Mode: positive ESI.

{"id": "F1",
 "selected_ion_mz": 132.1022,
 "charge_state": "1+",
 "data": [[60.045, 3], [69.070, 7, "C5H9+ (loss of CH5NO2)"], [71.050, 2], [72.045, 3], [72.081, 12, "C4H10N+ (loss of C2H4O2)"], [72.938, 11], [78.997, 4], [86.060, 4, "C4H8NO+ (loss of C2H6O)"], [86.097, 100, "C5H12N+ (loss of CH2O2)"], [87.100, 5], [88.022, 3], [88.076, 5, "C4H10NO+ (loss of C2H4O)"], [90.055, 4], [90.948, 4], [97.008, 5], [105.070, 2], [106.992, 10], [113.964, 12], [114.055, 3], [115.123, 5], [125.003, 13], [132.102, 3, "C6H14NO2+ (precursor)"]]}
Annotation: Ion C6H14NO2+, likely [M+H]+ of C6H13NO2; structure open. Likely class: Carboxylic acids and derivatives. tR 0.1 min.
Structure candidates for C6H13NO2 [M+H]+, most likely first: Leucine, CC(C)CC(N)C(=O)O, p=29%; Isoleucine, CCC(C)C(N)C(=O)O, p=10%; other, p=61%

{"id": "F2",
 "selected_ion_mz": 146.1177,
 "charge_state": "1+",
 "data": [[60.081, 11], [72.081, 11, "C4H10N+ (loss of C3H6O2)"], [84.045, 28, "C4H6NO+ (loss of C3H10O)"], [84.081, 25, "C5H10N+ (loss of C2H6O2)"], [86.060, 5], [86.097, 2, "C5H12N+ (loss of C2H4O2)"], [87.044, 25], [100.076, 2, "C5H10NO+ (loss of C2H6O)"], [100.112, 100, "C6H14N+ (loss of CH2O2)"], [101.020, 3], [101.116, 6], [102.055, 9, "C4H8NO2+ (loss of C3H8)"], [119.030, 6], [128.107, 18, "C7H14NO+ (loss of H2O)"], [129.110, 2], [130.050, 11], [130.086, 14, "C6H12NO2+ (loss of CH4)"], [146.118, 62, "C7H16NO2+ (precursor)"]]}
Annotation: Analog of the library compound (CC(O)CNC(C)C(=O)O); mass difference -1.9793, +CH2 -O. Ion C7H16NO2+, neutral C7H15NO2. The formula is firmer than the structure. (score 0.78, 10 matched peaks). tR 0.3 min.

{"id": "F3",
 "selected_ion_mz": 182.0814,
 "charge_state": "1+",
 "data": [[91.054, 6, "C7H7+ (loss of C2H5NO3)"], [95.049, 3, "C6H7O+ (loss of C3H5NO2)"], [104.107, 29], [113.964, 4], [119.049, 22, "C8H7O+ (loss of CH5NO2)"], [120.053, 2], [123.044, 37, "C7H7O2+ (loss of C2H5NO)"], [124.048, 3], [136.076, 100, "C8H10NO+ (loss of CH2O2)"], [137.079, 8], [147.044, 19, "C9H7O2+ (loss of H2O + NH3)"], [165.055, 42, "C9H9O3+ (loss of NH3)"], [166.058, 4], [182.081, 6, "C9H12NO3+ (precursor)"]]}
Annotation: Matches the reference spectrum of Tyrosine. Formula C9H11NO3, ion [M+H]+, structure NC(Cc1ccc(O)cc1)C(=O)O. Class: Organic acids and derivatives > Carboxylic acids and derivatives. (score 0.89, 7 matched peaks). tR 0.3 min.

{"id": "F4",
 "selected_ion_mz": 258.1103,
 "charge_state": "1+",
 "data": [[60.081, 3], [70.066, 3], [72.081, 2], [84.081, 17, "C5H10N+ (loss of C3H11O6P)"], [84.960, 2], [86.097, 8, "C5H12N+ (loss of C3H9O6P)"], [104.107, 100, "C5H14NO+ (loss of C3H7O5P)"], [105.110, 6], [125.000, 9, "C2H6O4P+ (loss of C6H15NO2)"], [127.050, 9], [129.102, 2], [130.086, 2], [184.074, 5, "C5H15NO4P+ (loss of C3H6O2)"], [195.113, 3], [213.124, 11], [216.951, 6], [234.962, 4], [258.110, 16, "C8H21NO6P+ (precursor)"]]}
Annotation: Composition C8H21NO6P+; not identified further. Likely class: Glycerophospholipids. tR 0.3 min.

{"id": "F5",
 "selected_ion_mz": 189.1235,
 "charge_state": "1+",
 "data": [[55.055, 7, "C4H7+ (loss of C4H10N2O3)"], [60.081, 21, "C3H10N+ (loss of C5H7NO3)"], [70.066, 5, "C4H8N+ (loss of C4H9NO3)"], [71.050, 5, "C4H7O+ (loss of C4H10N2O2)"], [72.081, 100, "C4H10N+ (loss of C4H7NO3)"], [73.084, 5], [84.045, 22, "C4H6NO+ (loss of C4H11NO2)"], [84.081, 30, "C5H10N+ (loss of C3H7NO3)"], [100.076, 22, "C5H10NO+ (loss of C3H7NO2)"], [101.060, 7, "C5H9O2+ (loss of C3H8N2O)"], [102.055, 7, "C4H8NO2+ (loss of C4H9NO)"], [112.076, 6, "C6H10NO+ (loss of C2H7NO2)"], [114.091, 13, "C6H12NO+ (loss of C2H5NO2)"], [116.071, 5, "C5H10NO2+ (loss of C3H7NO)"], [126.055, 6, "C6H8NO2+ (loss of C2H9NO)"], [126.091, 45, "C7H12NO+ (loss of CH5NO2)"], [128.071, 13, "C6H10NO2+ (loss of C2H7NO)"], [130.050, 80, "C5H8NO3+ (loss of C3H9N)"], [130.086, 11, "C6H12NO2+ (loss of C2H5NO)"], [131.053, 4], [134.081, 8, "C5H12NO3+ (loss of C3H5N)"], [142.086, 6, "C7H12NO2+ (loss of CH5NO)"], [144.102, 25, "C7H14NO2+ (loss of CH3NO)"], [144.113, 18], [146.081, 5, "C6H12NO3+ (loss of C2H5N)"], [171.149, 7], [172.097, 9, "C8H14NO3+ (loss of NH3)"], [189.124, 11, "C8H17N2O3+ (precursor)"]]}
Annotation: Composition C8H17N2O3+; not identified further. Likely class: Carboxylic acids and derivatives. tR 0.3 min.
Structure candidates for C8H16N2O3 [M+H]+, most likely first: N-alpha-acetyllysine, CC(=O)NC(CCCCN)C(=O)O, p=9%; CC(C)NC(=O)CCC(N)C(=O)O, p=3%; other, p=88%

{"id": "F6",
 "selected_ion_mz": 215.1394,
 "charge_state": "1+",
 "data": [[70.066, 10, "C4H8N+ (loss of C6H11NO3)"], [72.081, 100, "C4H10N+ (loss of C6H9NO3)"], [73.084, 4], [74.060, 11, "C3H8NO+ (loss of C7H11NO2)"], [84.081, 5, "C5H10N+ (loss of C5H9NO3)"], [84.960, 3], [116.071, 33, "C5H10NO2+ (loss of C5H9NO)"], [129.102, 3, "C6H13N2O+ (loss of C4H6O2)"], [137.071, 3], [179.082, 2], [197.092, 3], [199.108, 2], [215.139, 32, "C10H19N2O3+ (precursor)"]]}
Annotation: C10H18N2O3, [M+H]+: Valylproline or an isomer (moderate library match). CC(C)C(N)C(=O)N1CCCC1C(=O)O. Belongs to Organic acids and derivatives / Carboxylic acids and derivatives. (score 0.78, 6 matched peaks). tR 0.3 min.

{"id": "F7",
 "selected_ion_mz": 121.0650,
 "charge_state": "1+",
 "data": [[53.039, 1], [77.039, 2, "C6H5+ (loss of C2H4O)"], [91.054, 24, "C7H7+ (loss of CH2O)"], [92.058, 2], [93.070, 40, "C7H9+ (loss of CO)"], [94.073, 3], [95.049, 12, "C6H7O+ (loss of C2H2)"], [103.054, 27, "C8H7+ (loss of H2O)"], [104.058, 2], [105.045, 1], [121.065, 100, "C8H9O+ (precursor)"]]}
Annotation: Composition C8H9O+; not identified further. tR 0.4 min.

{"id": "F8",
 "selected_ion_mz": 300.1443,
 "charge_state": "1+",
 "data": [[70.066, 3], [93.070, 2], [116.071, 4], [121.065, 100, "C8H9O+ (loss of C6H13NO5)"], [122.027, 4], [122.068, 9], [139.039, 6, "C7H7O3+ (loss of C7H15NO3)"], [144.066, 4, "C6H10NO3+ (loss of C8H12O3)"], [150.092, 60, "C9H12NO+ (loss of C5H10O5)"], [151.087, 2], [151.095, 6], [162.076, 8, "C6H12NO4+ (loss of C8H10O2)"], [181.050, 3], [264.123, 7, "C14H18NO4+ (loss of 2 H2O)"], [282.134, 71, "C14H20NO5+ (loss of H2O)"], [283.138, 11], [300.144, 18, "C14H22NO6+ (precursor)"]]}
Annotation: Ion C14H22NO6+, likely [M+H]+ of C14H21NO6; structure open. tR 0.4 min.
Structure candidates for C14H21NO6 [M+H]+, most likely first: OCC1OC(O)(CNCCc2ccc(O)cc2)C(O)C1O (in silico), p=7%; O=C(CNCCc1ccc(O)cc1)C(O)C(O)C(O)CO (in silico), p=7%; other, p=86%

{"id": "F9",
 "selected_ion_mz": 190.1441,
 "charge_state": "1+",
 "data": [[58.066, 11, "C3H8N+ (loss of C6H12O3)"], [60.045, 44, "C2H6NO+ (loss of C7H14O2)"], [67.055, 4, "C5H7+ (loss of C4H13NO3)"], [84.081, 25, "C5H10N+ (loss of C4H10O3)"], [85.065, 77, "C5H9O+ (loss of C4H11NO2)"], [86.060, 16, "C4H8NO+ (loss of C5H12O2)"], [86.097, 67, "C5H12N+ (loss of C4H8O3)"], [87.100, 7], [88.039, 5, "C3H6NO2+ (loss of C6H14O)"], [90.055, 11, "C3H8NO2+ (loss of C6H12O)"], [101.024, 10, "C4H5O3+ (loss of C5H15N)"], [102.092, 33, "C5H12NO+ (loss of C4H8O2)"], [110.060, 4, "C6H8NO+ (loss of C3H12O2)"], [112.076, 6, "C6H10NO+ (loss of C3H10O2)"], [126.055, 20], [126.128, 19, "C8H16N+ (loss of CH2O2 + H2O)"], [130.050, 8], [130.087, 19, "C6H12NO2+ (loss of C3H8O)"], [143.126, 4], [144.102, 49, "C7H14NO2+ (loss of C2H6O)"], [144.139, 100, "C8H18NO+ (loss of CH2O2)"], [145.106, 5], [145.142, 8], [148.097, 35, "C6H14NO3+ (loss of C3H6)"], [162.055, 6], [172.061, 6], [172.097, 11], [190.144, 26, "C9H20NO3+ (precursor)"]]}
Annotation: Ion C9H20NO3+, likely [M+H]+ of C9H19NO3; structure open. Likely class: Carboxylic acids and derivatives. tR 0.4 min.
Structure candidates for C9H19NO3 [M+H]+, most likely first: CCC(C)C(NC(C)CO)C(=O)O, p=10%; other, p=90%

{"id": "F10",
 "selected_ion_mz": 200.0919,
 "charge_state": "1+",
 "data": [[55.018, 4, "C3H3O+ (loss of C6H11NO3)"], [70.066, 26, "C4H8N+ (loss of C5H6O4)"], [72.081, 5, "C4H10N+ (loss of C5H4O4)"], [84.081, 83, "C5H10N+ (loss of C4H4O4)"], [85.065, 8, "C5H9O+ (loss of C4H5NO3)"], [85.084, 5], [86.060, 6, "C4H8NO+ (loss of C5H6O3)"], [86.097, 15, "C5H12N+ (loss of C4H2O4)"], [98.060, 6, "C5H8NO+ (loss of C4H6O3)"], [100.076, 8, "C5H10NO+ (loss of C4H4O3)"], [109.029, 7, "C6H5O2+ (loss of C3H9NO2)"], [112.076, 11, "C6H10NO+ (loss of C3H4O3)"], [125.071, 8], [126.092, 58, "C7H12NO+ (loss of C2H2O3)"], [127.039, 4, "C6H7O3+ (loss of C3H7NO)"], [128.071, 9, "C6H10NO2+ (loss of C3H4O2)"], [130.087, 49, "C6H12NO2+ (loss of C3H2O2)"], [138.055, 4, "C7H8NO2+ (loss of C2H6O2)"], [142.087, 5, "C7H12NO2+ (loss of C2H2O2)"], [144.102, 100, "C7H14NO2+ (loss of C2O2)"], [145.105, 7], [153.102, 22], [154.087, 7, "C8H12NO2+ (loss of CH2O2)"], [172.097, 81, "C8H14NO3+ (loss of CO)"], [173.100, 7], [181.097, 12], [182.082, 8, "C9H12NO3+ (loss of H2O)"], [200.092, 16, "C9H14NO4+ (precursor)"]]}
Annotation: Composition C9H14NO4+; not identified further. tR 0.4 min.
Structure candidates for C9H13NO4 [M+H]+, most likely first: 1-(2-oxopropanoyl)piperidine-2-carboxylic acid, CC(=O)C(=O)N1CCCCC1C(=O)O, p=16%; other, p=84%

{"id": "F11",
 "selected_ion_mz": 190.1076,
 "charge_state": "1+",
 "data": [[60.045, 17, "C2H6NO+ (loss of C6H10O3)"], [67.055, 4, "C5H7+ (loss of C3H9NO4)"], [70.066, 3], [72.081, 5, "C4H10N+ (loss of C4H6O4)"], [84.081, 43, "C5H10N+ (loss of C3H6O4)"], [85.065, 57, "C5H9O+ (loss of C3H7NO3)"], [86.060, 2], [86.068, 3], [86.097, 7, "C5H12N+ (loss of C3H4O4)"], [90.055, 3], [100.039, 3], [102.092, 63, "C5H12NO+ (loss of C3H4O3)"], [103.095, 3], [112.076, 3], [126.092, 3], [126.128, 8], [130.050, 3], [130.087, 8, "C6H12NO2+ (loss of C2H4O2)"], [144.102, 100, "C7H14NO2+ (loss of CH2O2)"], [144.139, 34], [145.105, 9], [145.142, 3], [148.097, 28, "C6H14NO3+ (loss of C2H2O)"], [154.086, 13, "C8H12NO2+ (loss of 2 H2O)"], [162.055, 6], [172.097, 15, "C8H14NO3+ (loss of H2O)"], [190.108, 7, "C8H16NO4+ (precursor)"]]}
Annotation: Composition C8H16NO4+; not identified further. Likely class: Carboxylic acids and derivatives. tR 0.4 min.

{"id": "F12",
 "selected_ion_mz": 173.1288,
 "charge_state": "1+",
 "data": [[72.045, 3, "C3H6NO+ (loss of C5H11NO)"], [72.081, 18, "C4H10N+ (loss of C4H7NO2)"], [113.107, 5, "C6H13N2+ (loss of C2H4O2)"], [114.092, 100, "C6H12NO+ (loss of C2H5NO)"], [115.095, 6], [131.118, 56, "C6H15N2O+ (loss of C2H2O)"], [132.121, 4], [173.129, 11, "C8H17N2O2+ (precursor)"]]}
Annotation: Neutral formula C8H16N2O2 ([M+H]+); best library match N-(4-acetamidobutyl)acetamide, SMILES CC(=O)NCCCCNC(C)=O. (Carboxylic acids and derivatives). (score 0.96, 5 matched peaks). tR 0.5 min.

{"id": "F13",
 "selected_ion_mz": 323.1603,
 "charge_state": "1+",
 "data": [[70.066, 13, "C4H8N+"], [72.081, 12, "C4H10N+"], [84.081, 13, "C5H10N+"], [100.076, 15, "C5H10NO+"], [102.092, 7, "C5H12NO+"], [110.072, 5], [112.076, 12, "C6H10NO+"], [116.071, 6, "C5H10NO2+"], [120.081, 100, "C8H10N+"], [121.084, 7], [122.071, 14], [130.086, 5, "C6H12NO2+ (loss of C10H11NO3)"], [137.060, 7, "C8H9O2+ (loss of C8H14N2O3)"], [140.071, 15, "C7H10NO2+ (loss of C9H13NO3)"], [146.060, 5, "C9H8NO+ (loss of C7H15NO4)"], [158.060, 9, "C10H8NO+ (loss of C6H15NO4)"], [158.082, 32, "C7H12NO3+ (loss of C9H11NO2)"], [166.087, 74, "C9H12NO2+ (loss of C7H11NO3)"], [167.090, 7], [176.107, 10, "C11H14NO+ (loss of C5H9NO4)"], [177.087, 7, "C6H13N2O4+ (loss of C10H10O)"], [221.129, 9, "C12H17N2O2+ (loss of C4H6O3)"], [235.965, 5], [236.128, 7, "C13H18NO3+ (loss of C3H5NO2)"], [249.124, 6, "C13H17N2O3+ (loss of C3H6O2)"], [250.144, 7, "C14H20NO3+ (loss of C2H3NO2)"], [307.202, 16], [323.160, 10, "C16H23N2O5+ (precursor)"]]}
Annotation: Tentative composition C16H23N2O5+. tR 0.5 min.

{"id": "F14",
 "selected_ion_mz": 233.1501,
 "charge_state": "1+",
 "data": [[56.050, 10, "C3H6N+ (loss of C7H15NO4)"], [58.066, 3], [74.060, 100, "C3H8NO+ (loss of C7H13NO3)"], [75.064, 3], [84.045, 3], [86.097, 25, "C5H12N+ (loss of C5H9NO4)"], [101.071, 6, "C4H9N2O+ (loss of C6H12O3)"], [132.102, 34, "C6H14NO2+ (loss of C4H7NO2)"], [133.105, 2], [142.123, 3], [143.118, 2], [169.134, 3], [187.144, 28, "C9H19N2O2+ (loss of CH2O2)"], [188.148, 3], [215.139, 6, "C10H19N2O3+ (loss of H2O)"], [233.150, 15, "C10H21N2O4+ (precursor)"]]}
Annotation: Composition C10H21N2O4+; not identified further. Likely class: Carboxylic acids and derivatives. tR 0.5 min.

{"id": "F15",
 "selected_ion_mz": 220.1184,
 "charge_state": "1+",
 "data": [[57.070, 3, "C4H9+ (loss of C5H9NO5)"], [59.050, 2, "C3H7O+ (loss of C6H11NO4)"], [60.045, 14], [67.055, 3, "C5H7+ (loss of C4H11NO5)"], [69.070, 3, "C5H9+ (loss of C4H9NO5)"], [70.029, 3, "C3H4NO+ (loss of C6H14O4)"], [72.045, 9, "C3H6NO+ (loss of C6H12O4)"], [85.065, 8, "C5H9O+ (loss of C4H9NO4)"], [86.097, 11, "C5H12N+ (loss of C4H6O5)"], [90.055, 100, "C3H8NO2+ (loss of C6H10O3)"], [91.058, 3], [95.049, 4, "C6H7O+ (loss of C3H11NO4)"], [98.024, 8, "C4H4NO2+ (loss of C5H14O3)"], [103.076, 7, "C5H11O2+ (loss of C4H7NO3)"], [116.034, 15, "C4H6NO3+ (loss of C5H12O2)"], [124.076, 12, "C7H10NO+ (loss of C2H8O4)"], [132.102, 12], [142.087, 6, "C7H12NO2+ (loss of C2H6O3)"], [160.097, 2, "C7H14NO3+ (loss of C2H4O2)"], [166.087, 3, "C9H12NO2+ (loss of 3 H2O)"], [173.129, 6], [174.113, 3, "C8H16NO3+ (loss of CH2O2)"], [175.087, 3], [184.097, 23, "C9H14NO3+ (loss of 2 H2O)"], [185.100, 2], [202.108, 32, "C9H16NO4+ (loss of H2O)"], [203.111, 3], [220.118, 33, "C9H18NO5+ (precursor)"]]}
Annotation: Neutral formula C9H17NO5 ([M+H]+); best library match pantothenic acid, SMILES CC(C)(CO)C(O)C(=O)NCCC(=O)O. (Organic oxygen compounds > Organooxygen compounds). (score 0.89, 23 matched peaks). tR 0.6 min.

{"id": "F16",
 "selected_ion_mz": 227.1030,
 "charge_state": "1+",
 "data": [[70.066, 100, "C4H8N+ pyrrolinium (proline/pyrrolidine immonium)"], [71.069, 4], [84.045, 44, "C4H6NO+ (loss of C6H9NO3)"], [84.081, 3, "C5H10N+ (loss of C5H5NO4)"], [86.097, 2, "C5H12N+ (loss of C5H3NO4)"], [112.076, 2], [116.071, 60, "C5H10NO2+ (loss of C5H5NO2)"], [117.074, 3], [126.055, 2], [130.087, 7], [139.039, 2], [149.060, 3], [170.081, 5], [181.097, 50, "C9H13N2O2+ (loss of CH2O2)"], [182.101, 5], [209.092, 75, "C10H13N2O3+ (loss of H2O)"], [210.096, 9], [227.103, 21, "C10H15N2O4+ (precursor)"]]}
Annotation: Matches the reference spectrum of PyroGlu-Pro. Formula C10H14N2O4, ion [M+H]+, structure O=C1CCC(C(=O)N2CCCC2C(=O)O)N1. Isomers are not excluded. Class: Organic acids and derivatives / Carboxylic acids and derivatives. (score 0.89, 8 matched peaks). tR 0.6 min.

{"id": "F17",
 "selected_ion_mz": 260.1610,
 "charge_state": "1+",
 "data": [[70.066, 6, "C4H8N+ (loss of C7H14N2O4)"], [72.081, 5, "C4H10N+ (loss of C7H12N2O4)"], [83.061, 40, "C4H7N2+ (loss of C7H15NO4)"], [84.045, 49, "C4H6NO+ (loss of C7H16N2O3)"], [85.065, 4, "C5H9O+ (loss of C6H13N3O3)"], [86.097, 65, "C5H12N+ (loss of C6H10N2O4)"], [87.100, 3], [101.071, 8, "C4H9N2O+ (loss of C7H13NO3)"], [102.055, 3], [129.066, 13, "C5H9N2O2+ (loss of C6H13NO2)"], [130.050, 7, "C5H8NO3+ (loss of C6H14N2O)"], [132.102, 55, "C6H14NO2+ (loss of C5H8N2O2)"], [133.105, 3], [141.066, 5, "C6H9N2O2+ (loss of C5H13NO2)"], [142.050, 6, "C6H8NO3+ (loss of C5H14N2O)"], [143.118, 21, "C7H15N2O+ (loss of C4H7NO3)"], [162.076, 4], [171.113, 3], [196.145, 16, "C10H18N3O+ (loss of CH2O2 + H2O)"], [197.129, 63, "C10H17N2O2+ (loss of CH5NO2)"], [198.132, 7], [214.108, 10, "C10H16NO4+ (loss of CH6N2)"], [225.124, 5, "C11H17N2O3+ (loss of H2O + NH3)"], [242.150, 100, "C11H20N3O3+ (loss of H2O)"], [243.134, 47, "C11H19N2O4+ (loss of NH3)"], [243.153, 13], [244.138, 5], [260.161, 4, "C11H22N3O4+ (precursor)"]]}
Annotation: Ion C11H22N3O4+, likely [M+H]+ of C11H21N3O4; structure open. Likely class: Carboxylic acids and derivatives. tR 0.6 min.
Structure candidates for C11H21N3O4 [M+H]+, most likely first: Gln-Ile, CCC(C)C(NC(=O)C(N)CCC(N)=O)C(=O)O, p=10%; Gln-Leu, CC(C)CC(NC(=O)C(N)CCC(N)=O)C(=O)O, p=6%; other, p=84%

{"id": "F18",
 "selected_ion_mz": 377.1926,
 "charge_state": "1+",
 "data": [[58.066, 11, "C3H8N+"], [70.066, 11, "C4H8N+"], [72.081, 19, "C4H10N+"], [74.060, 11, "C3H8NO+"], [81.034, 9, "C5H5O+"], [84.081, 18, "C5H10N+"], [86.097, 33, "C5H12N+"], [97.029, 14, "C5H5O2+"], [110.060, 12, "C6H8NO+"], [118.086, 10, "C5H12NO2+"], [124.076, 7, "C7H10NO+"], [132.102, 21, "C6H14NO2+"], [136.040, 16, "C7H6NO2+"], [140.071, 10, "C7H10NO2+"], [143.118, 10, "C7H15N2O+"], [184.061, 8, "C8H10NO4+ (loss of C8H19NO4)"], [185.056, 18, "C7H9N2O4+ (loss of C9H20O4)"], [189.124, 10, "C8H17N2O3+ (loss of C8H12O5)"], [215.140, 15, "C10H19N2O3+ (loss of C6H10O5)"], [233.150, 9, "C10H21N2O4+ (loss of C6H8O4)"], [247.145, 7, "C14H19N2O2+ (loss of C2H10O6)"], [293.150, 9, "C15H21N2O4+ (loss of CH8O4)"], [295.166, 10, "C15H23N2O4+ (loss of CH6O4)"], [311.160, 100, "C15H23N2O5+ (loss of CH6O3)"], [312.164, 23], [341.171, 14, "C16H25N2O6+ (loss of 2 H2O)"], [343.109, 7], [359.181, 7, "C16H27N2O7+ (loss of H2O)"]]}
Annotation: Tentative composition C16H29N2O8+. tR 0.6 min.

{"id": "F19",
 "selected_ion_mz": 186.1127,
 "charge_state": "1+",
 "data": [[55.935, 3], [57.034, 3], [60.045, 3], [67.055, 5, "C5H7+ (loss of C4H9NO3)"], [69.070, 17, "C5H9+ (loss of C4H7NO3)"], [70.066, 6, "C4H8N+ (loss of C5H8O3)"], [72.045, 3], [72.081, 23, "C4H10N+ (loss of C5H6O3)"], [100.039, 26, "C4H6NO2+ (loss of C5H10O)"], [101.023, 8, "C4H5O3+ (loss of C5H11N)"], [109.065, 5, "C7H9O+ (loss of C2H7NO2)"], [109.101, 5, "C8H13+ (loss of CH3NO3)"], [113.108, 7], [114.092, 100, "C6H12NO+ (loss of C3H4O2)"], [118.050, 6, "C4H8NO3+ (loss of C5H8)"], [123.081, 3], [126.092, 2], [127.123, 2], [128.107, 42, "C7H14NO+ (loss of C2H2O2)"], [130.050, 3], [131.118, 71], [139.075, 2], [140.071, 3], [142.087, 3], [145.134, 21], [163.940, 3], [168.102, 4, "C9H14NO2+ (loss of H2O)"], [186.113, 28, "C9H16NO3+ (precursor)"]]}
Annotation: Composition C9H16NO3+; not identified further. tR 0.6 min.

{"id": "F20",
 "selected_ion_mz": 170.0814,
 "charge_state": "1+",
 "data": [[70.066, 17, "C4H8N+ (loss of C4H4O3)"], [79.054, 7, "C6H7+ (loss of C2H5NO3)"], [81.070, 14, "C6H9+ (loss of C2H3NO3)"], [84.960, 7], [86.097, 15, "C5H12N+ (loss of C3O3)"], [88.953, 8], [89.071, 8], [93.070, 6, "C7H9+ (loss of CH3NO3)"], [95.013, 26, "C5H3O2+ (loss of C3H9NO)"], [96.081, 9, "C6H10N+ (loss of C2H2O3)"], [100.112, 17], [106.065, 7, "C7H8N+ (loss of CH2O2 + H2O)"], [109.065, 19, "C7H9O+ (loss of CH3NO2)"], [111.044, 9, "C6H7O2+ (loss of C2H5NO)"], [111.081, 9, "C7H11O+ (loss of CHNO2)"], [123.081, 7], [124.039, 11, "C6H6NO2+ (loss of C2H6O)"], [124.076, 56, "C7H10NO+ (loss of CH2O2)"], [125.071, 19], [125.096, 7], [129.102, 24], [138.103, 20], [140.034, 9, "C6H6NO3+ (loss of C2H6)"], [142.086, 15, "C7H12NO2+ (loss of CO)"], [152.071, 21, "C8H10NO2+ (loss of H2O)"], [155.058, 100, "C7H9NO3+•"], [156.061, 10], [170.081, 86, "C8H12NO3+ (precursor)"]]}
Annotation: Composition C8H12NO3+; not identified further. tR 0.6 min.

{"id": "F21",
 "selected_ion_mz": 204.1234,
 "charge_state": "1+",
 "data": [[67.055, 3], [69.070, 38, "C5H9+ (loss of C4H9NO4)"], [72.045, 3], [72.081, 2], [84.081, 5, "C5H10N+ (loss of C4H8O4)"], [86.097, 24, "C5H12N+ (loss of C4H6O4)"], [87.081, 2], [100.039, 98, "C4H6NO2+ (loss of C5H12O2)"], [100.076, 4], [101.023, 17, "C4H5O3+ (loss of C5H13NO)"], [101.043, 4], [102.091, 3], [103.039, 4], [104.107, 3], [107.049, 5, "C7H7O+ (loss of C2H11NO3)"], [109.065, 3], [112.076, 4, "C6H10NO+ (loss of C3H8O3)"], [118.050, 22, "C4H8NO3+ (loss of C5H10O)"], [130.050, 13, "C5H8NO3+ (loss of C4H10O)"], [132.102, 9, "C6H14NO2+ (loss of C3H4O2)"], [139.076, 5, "C8H11O2+ (loss of CH7NO2)"], [158.082, 3], [158.118, 3], [158.154, 2], [168.102, 17, "C9H14NO2+ (loss of 2 H2O)"], [186.113, 100, "C9H16NO3+ (loss of H2O)"], [187.116, 10], [204.123, 9, "C9H18NO4+ (precursor)"]]}
Annotation: Composition C9H18NO4+; not identified further. tR 0.7 min.

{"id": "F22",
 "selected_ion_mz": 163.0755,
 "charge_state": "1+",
 "data": [[55.055, 4], [69.034, 2], [84.960, 8], [85.029, 3], [85.065, 6], [87.044, 3], [91.054, 2], [95.049, 10, "C6H7O+ (loss of C4H4O)"], [95.061, 3], [99.081, 2], [103.039, 3], [105.034, 100, "C7H5O+ (loss of C3H6O)"], [105.935, 2], [106.037, 7], [116.071, 7], [116.997, 2], [118.086, 3], [119.086, 2], [120.081, 3], [123.044, 76, "C7H7O2+ (loss of C3H4)"], [135.081, 3], [136.039, 3], [136.076, 2], [147.080, 2], [163.076, 29, "C10H11O2+ (precursor)"]]}
Annotation: Ion C10H11O2+, likely [M+H]+ of C10H10O2; structure open. tR 0.7 min.
Structure candidates, most likely first: Allyl benzoate, C=CCOC(=O)c1ccccc1 as [M+H]+, p=16%; prop-1-en-2-yl benzoate, C=C(C)OC(=O)c1ccccc1 as [M+H]+, p=6%; CC(C)C(=O)c1ccc(O)c(O)c1 as [M+H-H2O]+, p=5%; other, p=73%

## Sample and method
Species: Mus musculus
Mass spectrometer: Q Exactive
Run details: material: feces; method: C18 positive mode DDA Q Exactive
Title: Maternal Infant Mouse Antibiotics
MassIVE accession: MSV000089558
